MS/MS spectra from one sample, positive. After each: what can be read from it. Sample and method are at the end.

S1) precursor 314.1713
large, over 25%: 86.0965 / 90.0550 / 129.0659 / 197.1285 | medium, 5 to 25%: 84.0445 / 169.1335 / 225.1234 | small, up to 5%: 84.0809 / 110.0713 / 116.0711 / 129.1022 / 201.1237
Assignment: Composition C14H24N3O5+; not identified further. It comes off at 195 s.
Fragment ions: m/z 225.1234 C11H17N2O3+ (C3H7NO2 lost) | m/z 197.1285 C10H17N2O2+ (C4H7NO3 lost) | m/z 169.1335 C9H17N2O+ (C5H7NO4 lost) | m/z 129.0659 C5H9N2O2+ (C9H15NO3 lost) | m/z 90.0550 C3H8NO2+ | m/z 86.0965 C5H12N+ | m/z 84.0809 C5H10N+ | m/z 84.0445 C4H6NO+

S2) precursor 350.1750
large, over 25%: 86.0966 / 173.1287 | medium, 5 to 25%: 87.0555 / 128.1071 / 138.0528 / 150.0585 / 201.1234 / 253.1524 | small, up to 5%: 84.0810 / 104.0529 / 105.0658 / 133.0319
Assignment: C14H28N3O5S+; most likely C14H27N3O5S as [M+H]+. No structure assigned. It comes off at 197 s.
Possible structures for C14H27N3O5S [M+H]+ (probability): 0.11 Ser-Ile-Met, CCC(C)C(NC(=O)C(N)CO)C(=O)NC(CCSC)C(=O)O | 0.06 Ser-Leu-Met, CSCCC(NC(=O)C(CC(C)C)NC(=O)C(N)CO)C(=O)O | 0.83 something else
Fragment ions: m/z 201.1234 C9H17N2O3+ (C5H11NO2S lost) | m/z 173.1287 C8H17N2O2+ (C6H11NO3S lost) | m/z 150.0585 C5H12NO2S+ | m/z 128.1071 C7H14NO+ | m/z 104.0529 C4H10NS+ | m/z 87.0555 C3H7N2O+ | m/z 86.0966 C5H12N+

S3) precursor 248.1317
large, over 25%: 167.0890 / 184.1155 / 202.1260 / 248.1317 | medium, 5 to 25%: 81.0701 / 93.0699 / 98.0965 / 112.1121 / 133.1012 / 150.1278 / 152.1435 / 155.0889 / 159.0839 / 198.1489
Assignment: C11H22NO3S+; most likely C11H21NO3S as [M+H]+. No structure assigned. It comes off at 197 s.
Fragment ions: m/z 248.1317 precursor | m/z 202.1260 C10H20NOS+ (CH2O2 lost) | m/z 198.1489 C11H20NO2+ (H2OS lost) | m/z 184.1155 C10H18NS+ (CH2O2 + H2O lost) | m/z 167.0890 C10H15S+ (CH7NO3 lost) | m/z 159.0839 C8H15OS+ (C3H7NO2 lost) | m/z 155.0889 C9H15S+ (C2H7NO3 lost) | m/z 152.1435 C10H18N+ (CH4O3S lost) | m/z 150.1278 C10H16N+ (CH6O3S lost) | m/z 133.1012 C10H13+ (CH9NO3S lost) | m/z 112.1121 C7H14N+ (C4H8O3S lost) | m/z 98.0965 C6H12N+ (C5H10O3S lost) | m/z 93.0699 C7H9+ (C4H13NO3S lost) | m/z 81.0701 C6H9+ (C5H13NO3S lost)

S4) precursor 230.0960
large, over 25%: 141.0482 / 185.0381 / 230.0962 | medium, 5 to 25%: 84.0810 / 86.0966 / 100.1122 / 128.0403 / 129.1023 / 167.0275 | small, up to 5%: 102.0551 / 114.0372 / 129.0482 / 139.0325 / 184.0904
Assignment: Composition C9H16N3O2S+; not identified further. It comes off at 197 s.
Fragment ions: m/z 230.0962 precursor | m/z 185.0381 C7H9N2O2S+ (C2H7N lost) | m/z 167.0275 C7H7N2OS+ (C2H9NO lost) | m/z 141.0482 C6H9N2S+ (C3H7NO2 lost) | m/z 139.0325 C6H7N2S+ (C3H9NO2 lost) | m/z 129.1023 C6H13N2O+ (C3H3NOS lost) | m/z 102.0551 C4H8NO2+ (C5H8N2S lost) | m/z 100.1122 C6H14N+ (C3H2N2O2S lost) | m/z 86.0966 C5H12N+ (C4H4N2O2S lost) | m/z 84.0810 C5H10N+ (C4H6N2O2S lost)

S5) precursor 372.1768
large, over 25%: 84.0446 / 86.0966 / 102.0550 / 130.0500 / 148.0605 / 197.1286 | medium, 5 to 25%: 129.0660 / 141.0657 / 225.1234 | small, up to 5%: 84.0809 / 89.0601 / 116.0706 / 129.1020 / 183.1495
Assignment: C16H26N3O7+; most likely C16H25N3O7 as [M+H]+. No structure assigned. It comes off at 198 s.
Possible structures (probability): 0.15 CC(C)CC(NC(=O)C1CCC(=O)N1)C(=O)NC(CCC(=O)O)C(=O)O as [M+H]+ (in silico) | 0.10 Glu-Leu-Glu, CC(C)CC(NC(=O)C(N)CCC(=O)O)C(=O)NC(CCC(=O)O)C(=O)O as [M+H-H2O]+ | 0.75 something else
Fragment ions: m/z 225.1234 C11H17N2O3+ (C5H9NO4 lost) | m/z 197.1286 C10H17N2O2+ (C6H9NO5 lost) | m/z 148.0605 C5H10NO4+ | m/z 141.0657 C6H9N2O2+ | m/z 130.0500 C5H8NO3+ | m/z 129.0660 C5H9N2O2+ | m/z 102.0550 C4H8NO2+ | m/z 86.0966 C5H12N+ | m/z 84.0809 C5H10N+ | m/z 84.0446 C4H6NO+

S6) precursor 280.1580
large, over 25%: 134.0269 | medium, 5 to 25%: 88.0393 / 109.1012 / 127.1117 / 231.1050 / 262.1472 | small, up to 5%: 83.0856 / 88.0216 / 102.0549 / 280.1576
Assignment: Composition C12H26NO4S+; not identified further. Class: Carboxylic acids and derivatives. It comes off at 198 s.
Fragment ions: m/z 280.1576 precursor | m/z 262.1472 C12H24NO3S+ (H2O lost) | m/z 231.1050 C11H19O3S+ (CH7NO lost) | m/z 134.0269 C4H8NO2S+ (C8H18O2 lost) | m/z 127.1117 C8H15O+ (C4H11NO3S lost) | m/z 109.1012 C8H13+ (C4H13NO4S lost) | m/z 88.0393 C3H6NO2+ (C9H20O2S lost) | m/z 88.0216 C3H6NS+ (C9H20O4 lost)

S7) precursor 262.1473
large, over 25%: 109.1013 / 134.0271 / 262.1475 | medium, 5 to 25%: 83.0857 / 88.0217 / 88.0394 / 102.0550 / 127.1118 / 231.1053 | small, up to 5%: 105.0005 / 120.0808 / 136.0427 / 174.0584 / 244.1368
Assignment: Composition C12H24NO3S+; not identified further. It comes off at 199 s.
Fragment ions: m/z 262.1475 precursor | m/z 231.1053 C11H19O3S+ (CH5N lost) | m/z 174.0584 C7H12NO2S+ (C5H12O lost) | m/z 134.0271 C4H8NO2S+ (C8H16O lost) | m/z 127.1118 C8H15O+ (C4H9NO2S lost) | m/z 109.1013 C8H13+ (C4H11NO3S lost) | m/z 102.0550 C4H8NO2+ (C8H16OS lost) | m/z 88.0394 C3H6NO2+ (C9H18OS lost) | m/z 88.0217 C3H6NS+ (C9H18O3 lost) | m/z 83.0857 C6H11+ (C6H13NO3S lost)

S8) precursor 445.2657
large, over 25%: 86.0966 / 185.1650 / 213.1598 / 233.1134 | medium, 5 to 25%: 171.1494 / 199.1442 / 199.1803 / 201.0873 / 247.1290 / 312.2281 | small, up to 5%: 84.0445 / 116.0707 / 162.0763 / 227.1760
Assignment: C20H37N4O7+; most likely C20H36N4O7 as [M+H]+. No structure assigned. It comes off at 200 s.
Possible structures for C20H36N4O7 [M+H]+ (probability): 0.07 CC(C)CC(N)C(=O)NC(C(=O)NC(C(=O)NC(CC(=O)O)C(=O)O)C(C)C)C(C)C (in silico) | 0.03 CCC(C)C(N)C(=O)NC(C(=O)NC(C(=O)NC(CC(=O)O)C(=O)O)C(C)C)C(C)C (in silico) | 0.90 something else
Fragment ions: m/z 312.2281 C16H30N3O3+ (C4H7NO4 lost) | m/z 247.1290 C10H19N2O5+ (C10H18N2O2 lost) | m/z 233.1134 C9H17N2O5+ | m/z 213.1598 C11H21N2O2+ | m/z 201.0873 C8H13N2O4+ | m/z 199.1803 C11H23N2O+ | m/z 199.1442 C10H19N2O2+ | m/z 185.1650 C10H21N2O+ | m/z 171.1494 C9H19N2O+ | m/z 162.0763 C6H12NO4+ | m/z 116.0707 C5H10NO2+ | m/z 86.0966 C5H12N+

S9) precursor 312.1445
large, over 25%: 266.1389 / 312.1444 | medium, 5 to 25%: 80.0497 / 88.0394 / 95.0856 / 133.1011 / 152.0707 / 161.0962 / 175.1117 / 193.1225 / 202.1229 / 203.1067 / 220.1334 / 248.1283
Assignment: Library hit: 3-Pyrrolidineacetic acid, 2-carboxy-4-[(1Z,3E,5R)-5-carboxy-1-methyl-1,3-hexadien-1-yl]-, (2S,3S,4S)-; C15H21NO6; [M+H]+; CC(=CC=CC(C)C(=O)O)C1CNC(C(=O)O)C1CC(=O)O. Isomers are not excluded. It comes off at 203 s.
Fragment ions: m/z 312.1444 precursor | m/z 266.1389 C14H20NO4+ (CH2O2 lost) | m/z 248.1283 C14H18NO3+ (CH2O2 + H2O lost) | m/z 220.1334 C13H18NO2+ (C2H4O4 lost) | m/z 203.1067 C13H15O2+ (C2H7NO4 lost) | m/z 202.1229 C13H16NO+ (C2H6O5 lost) | m/z 193.1225 C12H17O2+ (C3H5NO4 lost) | m/z 175.1117 C12H15O+ (C3H7NO5 lost) | m/z 161.0962 C11H13O+ (C4H9NO5 lost) | m/z 152.0707 C8H10NO2+ (C7H12O4 lost) | m/z 133.1011 C10H13+ (C5H9NO6 lost) | m/z 95.0856 C7H11+ | m/z 88.0394 C3H6NO2+ | m/z 80.0497 C5H6N+

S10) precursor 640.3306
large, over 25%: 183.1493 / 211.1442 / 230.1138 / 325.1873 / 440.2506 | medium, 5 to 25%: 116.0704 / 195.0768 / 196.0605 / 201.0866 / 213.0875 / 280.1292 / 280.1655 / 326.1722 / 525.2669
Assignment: C28H46N7O10+; most likely C28H45N7O10 as [M+H]+. No structure assigned. Class: Polypeptides. It comes off at 205 s.
Fragment ions: m/z 525.2669 C23H37N6O8+ (C5H9NO2 lost) | m/z 325.1873 C15H25N4O4+ | m/z 280.1655 C14H22N3O3+ | m/z 280.1292 C13H18N3O4+ | m/z 230.1138 C9H16N3O4+ | m/z 213.0875 C9H13N2O4+ | m/z 211.1442 C11H19N2O2+ | m/z 201.0866 C8H13N2O4+ | m/z 196.0605 C9H10NO4+ | m/z 195.0768 C9H11N2O3+ | m/z 183.1493 C10H19N2O+ | m/z 116.0704 C5H10NO2+

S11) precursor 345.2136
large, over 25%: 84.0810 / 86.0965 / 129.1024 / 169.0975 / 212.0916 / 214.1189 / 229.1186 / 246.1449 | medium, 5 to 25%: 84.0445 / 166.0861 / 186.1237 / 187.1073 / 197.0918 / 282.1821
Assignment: C15H29N4O5+; most likely C15H28N4O5 as [M+H]+. No structure assigned. It comes off at 205 s.
Fragment ions: m/z 282.1821 C14H24N3O3+ (CH5NO2 lost) | m/z 246.1449 C10H20N3O4+ (C5H9NO lost) | m/z 229.1186 C10H17N2O4+ (C5H12N2O lost) | m/z 214.1189 C9H16N3O3+ (C6H13NO2 lost) | m/z 212.0916 C10H14NO4+ (C5H15N3O lost) | m/z 197.0918 C9H13N2O3+ (C6H16N2O2 lost) | m/z 187.1073 C8H15N2O3+ (C7H14N2O2 lost) | m/z 186.1237 C8H16N3O2+ (C7H13NO3 lost) | m/z 169.0975 C8H13N2O2+ (C7H16N2O3 lost) | m/z 166.0861 C9H12NO2+ (C6H17N3O3 lost) | m/z 129.1024 C6H13N2O+ | m/z 86.0965 C5H12N+ | m/z 84.0810 C5H10N+ | m/z 84.0445 C4H6NO+

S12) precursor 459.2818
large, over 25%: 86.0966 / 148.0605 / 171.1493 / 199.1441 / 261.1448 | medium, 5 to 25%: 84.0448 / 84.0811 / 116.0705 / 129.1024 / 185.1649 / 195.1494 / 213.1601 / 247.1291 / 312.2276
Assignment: C21H39N4O7+; most likely C21H38N4O7 as [M+H]+. No structure assigned. It comes off at 206 s.
Possible structures for C21H38N4O7 [M+H]+ (probability): 0.14 CCC(C)C(NC(=O)C(NC(=O)C(N)C(C)C)C(C)C)C(=O)NC(CCC(=O)O)C(=O)O | 0.04 CC(C)CC(NC(=O)C(NC(=O)C(N)C(C)C)C(C)C)C(=O)NC(CCC(=O)O)C(=O)O (in silico) | 0.82 something else
Fragment ions: m/z 312.2276 C16H30N3O3+ (C5H9NO4 lost) | m/z 261.1448 C11H21N2O5+ (C10H18N2O2 lost) | m/z 247.1291 C10H19N2O5+ | m/z 213.1601 C11H21N2O2+ | m/z 199.1441 C10H19N2O2+ | m/z 195.1494 C11H19N2O+ | m/z 185.1649 C10H21N2O+ | m/z 171.1493 C9H19N2O+ | m/z 148.0605 C5H10NO4+ | m/z 129.1024 C6H13N2O+ | m/z 116.0705 C5H10NO2+ | m/z 86.0966 C5H12N+ | m/z 84.0811 C5H10N+ | m/z 84.0448 C4H6NO+

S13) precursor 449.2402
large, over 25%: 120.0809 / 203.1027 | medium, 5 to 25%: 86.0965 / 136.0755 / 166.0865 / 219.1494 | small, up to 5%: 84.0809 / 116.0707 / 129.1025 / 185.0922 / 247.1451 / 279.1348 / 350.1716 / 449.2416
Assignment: C22H33N4O6+; most likely C22H32N4O6 as [M+H]+. No structure assigned. It comes off at 206 s.
Possible structures for C22H32N4O6 [M+H]+ (probability): 0.16 CC(C)C(N)C(=O)NC(Cc1ccccc1)C(=O)N1CCCC1C(=O)NC(CO)C(=O)O (in silico) | 0.03 CC(C)C(NC(=O)C(N)Cc1ccccc1)C(=O)N1CCCC1C(=O)NC(CO)C(=O)O (in silico) | 0.81 something else
Fragment ions: m/z 449.2416 precursor | m/z 219.1494 C13H19N2O+ | m/z 203.1027 C8H15N2O4+ | m/z 166.0865 C9H12NO2+ | m/z 136.0755 C8H10NO+ | m/z 120.0809 C8H10N+ | m/z 116.0707 C5H10NO2+ | m/z 86.0965 C5H12N+

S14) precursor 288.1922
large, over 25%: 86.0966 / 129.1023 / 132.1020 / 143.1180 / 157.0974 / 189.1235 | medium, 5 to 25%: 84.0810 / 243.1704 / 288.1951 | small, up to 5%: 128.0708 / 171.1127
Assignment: C13H26N3O4+; most likely C13H25N3O4 as [M+H]+. No structure assigned. It comes off at 207 s.
Possible structures for C13H25N3O4 [M+H]+ (probability): 0.23 Val-Gly-Leu, CC(C)CC(NC(=O)CNC(=O)C(N)C(C)C)C(=O)O | 0.16 Val-Gly-Ile, CCC(C)C(NC(=O)CNC(=O)C(N)C(C)C)C(=O)O | 0.61 something else
Fragment ions: m/z 288.1951 precursor | m/z 243.1704 C12H23N2O3+ (CH3NO lost) | m/z 189.1235 C8H17N2O3+ (C5H9NO lost) | m/z 171.1127 C8H15N2O2+ (C5H11NO2 lost) | m/z 157.0974 C7H13N2O2+ (C6H13NO2 lost) | m/z 143.1180 C7H15N2O+ (C6H11NO3 lost) | m/z 132.1020 C6H14NO2+ (C7H12N2O2 lost) | m/z 129.1023 C6H13N2O+ (C7H13NO3 lost) | m/z 86.0966 C5H12N+ | m/z 84.0810 C5H10N+

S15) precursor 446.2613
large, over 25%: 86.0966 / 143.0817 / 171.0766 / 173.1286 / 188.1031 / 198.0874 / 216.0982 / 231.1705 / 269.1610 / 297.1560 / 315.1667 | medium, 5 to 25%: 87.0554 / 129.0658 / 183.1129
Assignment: C19H36N5O7+; most likely C19H35N5O7 as [M+H]+. No structure assigned. It comes off at 208 s.
Possible structures for C19H35N5O7 [M+H]+ (probability): 0.09 CC(C)CC(NC(=O)C(NC(=O)C(NC(=O)C(N)CC(N)=O)C(C)O)C(C)C)C(=O)O (in silico) | 0.05 CCC(C)C(NC(=O)C(NC(=O)C(NC(=O)C(N)CC(N)=O)C(C)O)C(C)C)C(=O)O (in silico) | 0.86 something else
Fragment ions: m/z 315.1667 C13H23N4O5+ (C6H13NO2 lost) | m/z 297.1560 C13H21N4O4+ (C6H15NO3 lost) | m/z 269.1610 C12H21N4O3+ (C7H15NO4 lost) | m/z 231.1705 C11H23N2O3+ | m/z 216.0982 C8H14N3O4+ | m/z 198.0874 C8H12N3O3+ | m/z 188.1031 C7H14N3O3+ | m/z 183.1129 C9H15N2O2+ | m/z 173.1286 C8H17N2O2+ | m/z 171.0766 C7H11N2O3+ | m/z 143.0817 C6H11N2O2+ | m/z 129.0658 C5H9N2O2+ | m/z 87.0554 C3H7N2O+ | m/z 86.0966 C5H12N+

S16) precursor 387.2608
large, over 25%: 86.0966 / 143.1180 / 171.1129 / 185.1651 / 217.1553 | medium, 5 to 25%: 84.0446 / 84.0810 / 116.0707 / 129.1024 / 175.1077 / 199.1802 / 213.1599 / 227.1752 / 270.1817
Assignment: C18H35N4O5+; most likely C18H34N4O5 as [M+H]+. No structure assigned. Class: Polypeptides. It comes off at 209 s.
Fragment ions: m/z 270.1817 C13H24N3O3+ (C5H11NO2 lost) | m/z 227.1752 C12H23N2O2+ (C6H12N2O3 lost) | m/z 217.1553 C10H21N2O3+ (C8H14N2O2 lost) | m/z 213.1599 C11H21N2O2+ (C7H14N2O3 lost) | m/z 199.1802 C11H23N2O+ (C7H12N2O4 lost) | m/z 185.1651 C10H21N2O+ | m/z 175.1077 C7H15N2O3+ | m/z 171.1129 C8H15N2O2+ | m/z 143.1180 C7H15N2O+ | m/z 129.1024 C6H13N2O+ | m/z 116.0707 C5H10NO2+ | m/z 86.0966 C5H12N+ | m/z 84.0810 C5H10N+ | m/z 84.0446 C4H6NO+

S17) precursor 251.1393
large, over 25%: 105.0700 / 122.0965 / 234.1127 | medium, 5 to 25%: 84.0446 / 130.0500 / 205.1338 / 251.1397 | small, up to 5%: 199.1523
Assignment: C13H19N2O3+; most likely C13H18N2O3 as [M+H]+. No structure assigned. Class: Carboxylic acids and derivatives. It comes off at 210 s.
Possible structures for C13H18N2O3 [M+H]+ (probability): 0.23 2-amino-5-oxo-5-(2-phenylethylamino)pentanoic acid, NC(CCC(=O)NCCc1ccccc1)C(=O)O (in silico) | 0.77 something else
Fragment ions: m/z 251.1397 precursor | m/z 234.1127 C13H16NO3+ (NH3 lost) | m/z 205.1338 C12H17N2O+ (CH2O2 lost) | m/z 130.0500 C5H8NO3+ (C8H11N lost) | m/z 122.0965 C8H12N+ (C5H7NO3 lost) | m/z 105.0700 C8H9+ (C5H10N2O3 lost) | m/z 84.0446 C4H6NO+ (C9H13NO2 lost)

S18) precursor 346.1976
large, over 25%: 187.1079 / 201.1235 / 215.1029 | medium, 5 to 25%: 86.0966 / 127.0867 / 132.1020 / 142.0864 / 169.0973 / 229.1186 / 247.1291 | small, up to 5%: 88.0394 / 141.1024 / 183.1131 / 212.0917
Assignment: C15H28N3O6+; most likely C15H27N3O6 as [M+H]+. No structure assigned. Class: Polypeptides. It comes off at 211 s.
Possible structures for C15H27N3O6 [M+H]+ (probability): 0.06 Val-Asp-Ile, CCC(C)C(NC(=O)C(CC(=O)O)NC(=O)C(N)C(C)C)C(=O)O | 0.04 Asp-Val-Ile, CCC(C)C(NC(=O)C(NC(=O)C(N)CC(=O)O)C(C)C)C(=O)O | 0.04 Leu-Asp-Val, CC(C)CC(N)C(=O)NC(CC(=O)O)C(=O)NC(C(=O)O)C(C)C | 0.03 Val-Asp-Leu, CC(C)CC(NC(=O)C(CC(=O)O)NC(=O)C(N)C(C)C)C(=O)O | 0.03 Asp-Val-Leu, CC(C)CC(NC(=O)C(NC(=O)C(N)CC(=O)O)C(C)C)C(=O)O | 0.80 something else
Fragment ions: m/z 247.1291 C10H19N2O5+ (C5H9NO lost) | m/z 229.1186 C10H17N2O4+ (C5H11NO2 lost) | m/z 215.1029 C9H15N2O4+ (C6H13NO2 lost) | m/z 201.1235 C9H17N2O3+ (C6H11NO3 lost) | m/z 187.1079 C8H15N2O3+ (C7H13NO3 lost) | m/z 169.0973 C8H13N2O2+ (C7H15NO4 lost) | m/z 142.0864 C7H12NO2+ | m/z 132.1020 C6H14NO2+ | m/z 127.0867 C6H11N2O+ | m/z 88.0394 C3H6NO2+ | m/z 86.0966 C5H12N+

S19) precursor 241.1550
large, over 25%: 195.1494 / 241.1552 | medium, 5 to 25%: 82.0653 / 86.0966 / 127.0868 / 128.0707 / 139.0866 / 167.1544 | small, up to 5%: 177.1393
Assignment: C12H21N2O3+; most likely C12H20N2O3 as [M+H]+. No structure assigned. It comes off at 214 s.
Possible structures for C12H20N2O3 [M+H]+ (probability): 0.13 CCC(C)C(NC(=O)C1=NCCCC1)C(=O)O (in silico) | 0.05 CC(C)CC(NC(=O)C1=NCCCC1)C(=O)O (in silico) | 0.03 CCC(C)C(NC(=O)C(C)=C1CNC1)C(=O)O | 0.79 something else
Fragment ions: m/z 241.1552 precursor | m/z 195.1494 C11H19N2O+ (CH2O2 lost) | m/z 167.1544 C10H19N2+ (C2H2O3 lost) | m/z 139.0866 C7H11N2O+ (C5H10O2 lost) | m/z 128.0707 C6H10NO2+ (C6H11NO lost) | m/z 127.0868 C6H11N2O+ (C6H10O2 lost) | m/z 86.0966 C5H12N+ (C7H9NO3 lost) | m/z 82.0653 C5H8N+ (C7H13NO3 lost)

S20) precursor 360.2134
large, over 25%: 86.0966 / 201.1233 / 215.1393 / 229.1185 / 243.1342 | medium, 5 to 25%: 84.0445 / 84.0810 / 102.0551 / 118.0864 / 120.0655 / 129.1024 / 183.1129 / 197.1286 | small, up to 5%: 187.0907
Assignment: C16H30N3O6+; most likely C16H29N3O6 as [M+H]+. No structure assigned. It comes off at 214 s.
Possible structures for C16H29N3O6 [M+H]+ (probability): 0.43 Ile-Glu-Val, CCC(C)C(N)C(=O)NC(CCC(=O)O)C(=O)NC(C(=O)O)C(C)C | 0.09 Leu-Glu-Val, CC(C)CC(N)C(=O)NC(CCC(=O)O)C(=O)NC(C(=O)O)C(C)C | 0.48 something else
Fragment ions: m/z 243.1342 C11H19N2O4+ (C5H11NO2 lost) | m/z 229.1185 C10H17N2O4+ (C6H13NO2 lost) | m/z 215.1393 C10H19N2O3+ (C6H11NO3 lost) | m/z 201.1233 C9H17N2O3+ (C7H13NO3 lost) | m/z 197.1286 C10H17N2O2+ (C6H13NO4 lost) | m/z 183.1129 C9H15N2O2+ (C7H15NO4 lost) | m/z 129.1024 C6H13N2O+ | m/z 120.0655 C4H10NO3+ | m/z 118.0864 C5H12NO2+ | m/z 102.0551 C4H8NO2+ | m/z 86.0966 C5H12N+ | m/z 84.0810 C5H10N+ | m/z 84.0445 C4H6NO+

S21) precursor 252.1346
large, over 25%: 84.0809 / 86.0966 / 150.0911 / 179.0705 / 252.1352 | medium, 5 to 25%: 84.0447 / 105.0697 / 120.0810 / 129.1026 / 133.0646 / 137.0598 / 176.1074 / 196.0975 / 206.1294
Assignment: Ion formula probably C12H18N3O3+. It comes off at 215 s.
Fragment ions: m/z 252.1352 precursor | m/z 206.1294 C11H16N3O+ (CH2O2 lost) | m/z 196.0975 C10H14NO3+ (C2H4N2 lost) | m/z 179.0705 C10H11O3+ (C2H7N3 lost) | m/z 176.1074 C11H14NO+ (CH4N2O2 lost) | m/z 150.0911 C9H12NO+ (C3H6N2O2 lost) | m/z 137.0598 C8H9O2+ (C4H9N3O lost) | m/z 133.0646 C9H9O+ (C3H9N3O2 lost) | m/z 129.1026 C6H13N2O+ (C6H5NO2 lost) | m/z 120.0810 C8H10N+ (C4H8N2O3 lost) | m/z 105.0697 C8H9+ (C4H9N3O3 lost) | m/z 86.0966 C5H12N+ (C7H6N2O3 lost) | m/z 84.0809 C5H10N+ (C7H8N2O3 lost) | m/z 84.0447 C4H6NO+ (C8H12N2O2 lost)

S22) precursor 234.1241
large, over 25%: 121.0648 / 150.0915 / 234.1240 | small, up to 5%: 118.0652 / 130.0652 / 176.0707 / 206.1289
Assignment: C12H16N3O2+; most likely C12H15N3O2 as [M+H]+. No structure assigned. It comes off at 216 s.
Fragment ions: m/z 234.1240 precursor | m/z 206.1289 C11H16N3O+ (CO lost) | m/z 150.0915 C9H12NO+ (C3H4N2O lost) | m/z 121.0648 C8H9O+ (C4H7N3O lost)

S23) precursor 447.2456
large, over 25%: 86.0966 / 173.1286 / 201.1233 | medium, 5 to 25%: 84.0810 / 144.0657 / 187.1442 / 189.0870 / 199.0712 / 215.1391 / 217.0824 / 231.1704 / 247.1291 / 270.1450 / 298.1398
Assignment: C19H35N4O8+; most likely C19H34N4O8 as [M+H]+. No structure assigned. It comes off at 217 s.
Fragment ions: m/z 298.1398 C13H20N3O5+ (C6H15NO3 lost) | m/z 270.1450 C12H20N3O4+ (C7H15NO4 lost) | m/z 247.1291 C10H19N2O5+ | m/z 231.1704 C11H23N2O3+ | m/z 217.0824 C8H13N2O5+ | m/z 215.1391 C10H19N2O3+ | m/z 201.1233 C9H17N2O3+ | m/z 199.0712 C8H11N2O4+ | m/z 189.0870 C7H13N2O4+ | m/z 187.1442 C9H19N2O2+ | m/z 173.1286 C8H17N2O2+ | m/z 144.0657 C6H10NO3+ | m/z 86.0966 C5H12N+ | m/z 84.0810 C5H10N+

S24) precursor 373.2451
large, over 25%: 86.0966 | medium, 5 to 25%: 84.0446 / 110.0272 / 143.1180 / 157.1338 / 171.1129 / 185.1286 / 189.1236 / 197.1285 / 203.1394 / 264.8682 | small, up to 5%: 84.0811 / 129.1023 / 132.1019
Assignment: C17H33N4O5+; most likely C17H32N4O5 as [M+H]+. No structure assigned. It comes off at 218 s.
Fragment ions: m/z 203.1394 C9H19N2O3+ (C8H14N2O2 lost) | m/z 197.1285 C10H17N2O2+ (C7H16N2O3 lost) | m/z 189.1236 C8H17N2O3+ (C9H16N2O2 lost) | m/z 185.1286 C9H17N2O2+ (C8H16N2O3 lost) | m/z 171.1129 C8H15N2O2+ | m/z 157.1338 C8H17N2O+ | m/z 143.1180 C7H15N2O+ | m/z 132.1019 C6H14NO2+ | m/z 86.0966 C5H12N+ | m/z 84.0811 C5H10N+ | m/z 84.0446 C4H6NO+

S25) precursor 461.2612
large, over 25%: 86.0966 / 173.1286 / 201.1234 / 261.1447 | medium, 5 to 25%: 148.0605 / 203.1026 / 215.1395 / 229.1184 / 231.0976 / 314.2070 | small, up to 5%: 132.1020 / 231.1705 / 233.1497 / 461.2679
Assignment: C20H37N4O8+; most likely C20H36N4O8 as [M+H]+. No structure assigned. It comes off at 219 s.
Fragment ions: m/z 314.2070 C15H28N3O4+ (C5H9NO4 lost) | m/z 261.1447 C11H21N2O5+ | m/z 233.1497 C10H21N2O4+ | m/z 231.0976 C9H15N2O5+ | m/z 229.1184 C10H17N2O4+ | m/z 215.1395 C10H19N2O3+ | m/z 203.1026 C8H15N2O4+ | m/z 201.1234 C9H17N2O3+ | m/z 173.1286 C8H17N2O2+ | m/z 148.0605 C5H10NO4+ | m/z 86.0966 C5H12N+

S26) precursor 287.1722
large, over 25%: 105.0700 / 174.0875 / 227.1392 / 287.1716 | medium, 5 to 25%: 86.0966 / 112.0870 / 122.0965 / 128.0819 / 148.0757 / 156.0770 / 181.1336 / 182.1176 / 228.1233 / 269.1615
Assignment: C12H23N4O4+; most likely C12H22N4O4 as [M+H]+. No structure assigned. It comes off at 221 s.
Fragment ions: m/z 287.1716 precursor | m/z 269.1615 C12H21N4O3+ (H2O lost) | m/z 228.1233 C11H18NO4+ (CH5N3 lost) | m/z 227.1392 C11H19N2O3+ (CH4N2O lost) | m/z 182.1176 C10H16NO2+ (C2H7N3O2 lost) | m/z 181.1336 C10H17N2O+ (C2H6N2O3 lost) | m/z 174.0875 C6H12N3O3+ (C6H11NO lost) | m/z 156.0770 C6H10N3O2+ (C6H13NO2 lost) | m/z 148.0757 C9H10NO+ (C3H13N3O3 lost) | m/z 128.0819 C5H10N3O+ (C7H13NO3 lost) | m/z 122.0965 C8H12N+ (C4H11N3O4 lost) | m/z 112.0870 C5H10N3+ (C7H13NO4 lost) | m/z 105.0700 C8H9+ (C4H14N4O4 lost) | m/z 86.0966 C5H12N+

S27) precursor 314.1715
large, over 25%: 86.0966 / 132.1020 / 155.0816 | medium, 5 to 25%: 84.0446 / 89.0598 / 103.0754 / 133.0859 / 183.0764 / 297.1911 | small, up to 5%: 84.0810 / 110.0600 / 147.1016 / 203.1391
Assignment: C14H24N3O5+; most likely C14H23N3O5 as [M+H]+. No structure assigned. It comes off at 222 s.
Possible structures for C14H23N3O5 [M+H]+ (probability): 0.08 CCC(C)C(NC(=O)C(C)NC(=O)C1CCC(=O)N1)C(=O)O (in silico) | 0.03 CC(C)CC(NC(=O)C(C)NC(=O)C1CCC(=O)N1)C(=O)O (in silico) | 0.89 something else
Fragment ions: m/z 203.1391 C9H19N2O3+ (C5H5NO2 lost) | m/z 183.0764 C8H11N2O3+ (C6H13NO2 lost) | m/z 155.0816 C7H11N2O2+ (C7H13NO3 lost) | m/z 147.1016 C7H15O3+ (C7H9N3O2 lost) | m/z 133.0859 C6H13O3+ (C8H11N3O2 lost) | m/z 132.1020 C6H14NO2+ (C8H10N2O3 lost) | m/z 103.0754 C5H11O2+ | m/z 89.0598 C4H9O2+ | m/z 86.0966 C5H12N+ | m/z 84.0446 C4H6NO+

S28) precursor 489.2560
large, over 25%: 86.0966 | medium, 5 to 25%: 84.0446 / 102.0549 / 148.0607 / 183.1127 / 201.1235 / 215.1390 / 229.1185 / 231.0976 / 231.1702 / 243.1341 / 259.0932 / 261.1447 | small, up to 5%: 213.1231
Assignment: C21H37N4O9+; most likely C21H36N4O9 as [M+H]+. No structure assigned. It comes off at 222 s.
Fragment ions: m/z 261.1447 C11H21N2O5+ | m/z 259.0932 C10H15N2O6+ | m/z 243.1341 C11H19N2O4+ | m/z 231.1702 C11H23N2O3+ | m/z 231.0976 C9H15N2O5+ | m/z 229.1185 C10H17N2O4+ | m/z 215.1390 C10H19N2O3+ | m/z 213.1231 C10H17N2O3+ | m/z 201.1235 C9H17N2O3+ | m/z 183.1127 C9H15N2O2+ | m/z 148.0607 C5H10NO4+ | m/z 102.0549 C4H8NO2+ | m/z 86.0966 C5H12N+ | m/z 84.0446 C4H6NO+

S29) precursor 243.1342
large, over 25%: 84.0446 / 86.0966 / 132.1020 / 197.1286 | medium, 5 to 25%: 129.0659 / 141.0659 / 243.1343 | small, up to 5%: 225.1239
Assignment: Composition C11H19N2O4+; not identified further. It comes off at 224 s.
Fragment ions: m/z 243.1343 precursor | m/z 197.1286 C10H17N2O2+ (CH2O2 lost) | m/z 141.0659 C6H9N2O2+ (C5H10O2 lost) | m/z 132.1020 C6H14NO2+ (C5H5NO2 lost) | m/z 129.0659 C5H9N2O2+ (C6H10O2 lost) | m/z 86.0966 C5H12N+ (C6H7NO4 lost) | m/z 84.0446 C4H6NO+ (C7H13NO3 lost)

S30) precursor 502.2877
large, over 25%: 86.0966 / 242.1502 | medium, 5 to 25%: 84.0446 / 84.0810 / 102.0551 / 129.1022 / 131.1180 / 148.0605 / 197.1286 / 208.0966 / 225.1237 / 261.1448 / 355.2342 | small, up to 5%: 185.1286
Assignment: C22H40N5O8+; most likely C22H39N5O8 as [M+H]+. No structure assigned. It comes off at 225 s.
Fragment ions: m/z 355.2342 C17H31N4O4+ (C5H9NO4 lost) | m/z 261.1448 C11H21N2O5+ | m/z 242.1502 C11H20N3O3+ | m/z 225.1237 C11H17N2O3+ | m/z 208.0966 C11H14NO3+ | m/z 197.1286 C10H17N2O2+ | m/z 185.1286 C9H17N2O2+ | m/z 148.0605 C5H10NO4+ | m/z 131.1180 C6H15N2O+ | m/z 129.1022 C6H13N2O+ | m/z 102.0551 C4H8NO2+ | m/z 86.0966 C5H12N+ | m/z 84.0810 C5H10N+ | m/z 84.0446 C4H6NO+

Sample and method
Study organism: Coral
Acquired on: Q Exactive
Data set: Coral Organelles
Tags: Coral, non-targted metabolomics
